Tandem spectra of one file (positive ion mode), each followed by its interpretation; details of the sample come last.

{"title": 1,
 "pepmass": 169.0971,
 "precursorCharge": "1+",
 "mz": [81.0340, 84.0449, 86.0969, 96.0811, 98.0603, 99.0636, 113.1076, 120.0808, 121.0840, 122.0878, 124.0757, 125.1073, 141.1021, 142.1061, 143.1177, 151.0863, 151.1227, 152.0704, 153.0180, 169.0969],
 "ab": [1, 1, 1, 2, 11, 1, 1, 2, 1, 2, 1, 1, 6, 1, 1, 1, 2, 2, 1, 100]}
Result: Composition C8H13N2O2+; not identified further. Estimated probability 1.00. Eluted at 30 s.
Peaks:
81.0340 C5H5O+
84.0449 C4H6NO+
86.0969 C5H12N+
96.0811 C6H10N+
98.0603 C5H8NO+
113.1076 C6H13N2+
124.0757 C7H10NO+
125.1073 C7H13N2+
141.1021 C7H13N2O+
151.0863 C8H11N2O+
152.0704 C8H10NO2+
169.0969 C8H13N2O2+ (precursor)

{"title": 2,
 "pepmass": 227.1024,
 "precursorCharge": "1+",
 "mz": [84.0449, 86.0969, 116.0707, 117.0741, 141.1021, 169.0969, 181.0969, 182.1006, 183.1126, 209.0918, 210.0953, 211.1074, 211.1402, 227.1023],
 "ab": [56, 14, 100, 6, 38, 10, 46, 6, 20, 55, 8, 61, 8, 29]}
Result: Composition C10H15N2O4+; not identified further. Class: Carboxylic acids and derivatives. Possibly formed in the source. Estimated probability 1.00. Eluted at 30 s.
Peaks:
84.0449 C4H6NO+
86.0969 C5H12N+
116.0707 C5H10NO2+
141.1021 C7H13N2O+
169.0969 C8H13N2O2+
181.0969 C9H13N2O2+
183.1126 C9H15N2O2+
209.0918 C10H13N2O3+
227.1023 C10H15N2O4+ (precursor)

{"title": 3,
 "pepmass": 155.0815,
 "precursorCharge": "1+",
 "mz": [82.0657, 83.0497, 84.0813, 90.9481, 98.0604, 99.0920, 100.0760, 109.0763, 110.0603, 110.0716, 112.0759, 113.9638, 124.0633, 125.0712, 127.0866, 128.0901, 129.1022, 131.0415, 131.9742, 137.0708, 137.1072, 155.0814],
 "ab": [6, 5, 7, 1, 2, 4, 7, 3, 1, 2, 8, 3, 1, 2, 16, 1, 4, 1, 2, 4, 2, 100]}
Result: Composition C7H11N2O2+; not identified further. Estimated probability 1.00. Eluted at 31 s.
Peaks:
82.0657 C5H8N+
83.0497 C5H7O+
84.0813 C5H10N+
98.0604 C5H8NO+
99.0920 C5H11N2+
100.0760 C5H10NO+
109.0763 C6H9N2+
110.0603 C6H8NO+
112.0759 C6H10NO+
125.0712 C6H9N2O+
127.0866 C6H11N2O+
137.0708 C7H9N2O+
155.0814 C7H11N2O2+ (precursor)

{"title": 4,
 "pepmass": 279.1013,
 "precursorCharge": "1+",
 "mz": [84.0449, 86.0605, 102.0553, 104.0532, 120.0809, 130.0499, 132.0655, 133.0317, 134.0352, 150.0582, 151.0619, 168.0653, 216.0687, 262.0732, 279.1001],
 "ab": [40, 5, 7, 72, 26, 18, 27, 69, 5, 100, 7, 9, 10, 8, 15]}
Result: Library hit: gamma-Glutamylmethionine; C10H18N2O5S; [M+H]+; CSCCC(N=C(O)CCC(N)C(=O)O)C(=O)O. (Organic acids and derivatives > Carboxylic acids and derivatives). Eluted at 32 s.
Peaks:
84.0449 C4H6NO+
86.0605 C4H8NO+
102.0553 C4H8NO2+ (piece *CCC(N)C(=O)O)
104.0532 C4H10NS+
130.0499 C5H8NO3+
133.0317 C5H9O2S+ (piece *C(CCSC)C(=O)O)
150.0582 C5H12NO2S+
168.0653 C8H10NO3+
216.0687 C9H14NO3S+
279.1001 C10H19N2O5S+ (precursor)

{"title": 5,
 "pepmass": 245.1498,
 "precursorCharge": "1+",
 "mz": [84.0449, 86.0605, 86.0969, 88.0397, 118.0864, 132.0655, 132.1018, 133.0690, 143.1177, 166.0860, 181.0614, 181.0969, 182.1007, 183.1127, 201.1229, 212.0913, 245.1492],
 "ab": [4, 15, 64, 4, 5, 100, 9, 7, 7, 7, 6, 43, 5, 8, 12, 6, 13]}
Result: C11H21N2O4+; most likely C11H20N2O4 as [M+H]+. No structure assigned. Estimated probability 0.97. Eluted at 32 s.
Peaks:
84.0449 C4H6NO+
86.0605 C4H8NO+
86.0969 C5H12N+
88.0397 C3H6NO2+
118.0864 C5H12NO2+
132.0655 C5H10NO3+
132.1018 C6H14NO2+
143.1177 C7H15N2O+
166.0860 C9H12NO2+
181.0969 C9H13N2O2+
183.1127 C9H15N2O2+
201.1229 C9H17N2O3+
245.1492 C11H21N2O4+ (precursor)
Candidates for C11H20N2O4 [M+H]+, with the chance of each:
isoleucyl-hydroxyproline, CCC(C)C(N)C(=O)N1CC(O)CC1C(=O)O 0.15
CC(C)CC(N)C(=O)N1CC(O)CC1C(=O)O 0.14
something else 0.71

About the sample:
Sample origin: Rothia sp.
MS platform: Q-Exactive
Preparation in this study: Methanol extracts of Rothia isolates analysed by non-targeted LC-MS/MS on a Q-Exactive.
Strain: isolate 32
Extract: methanol
Title: Rothia Isolates
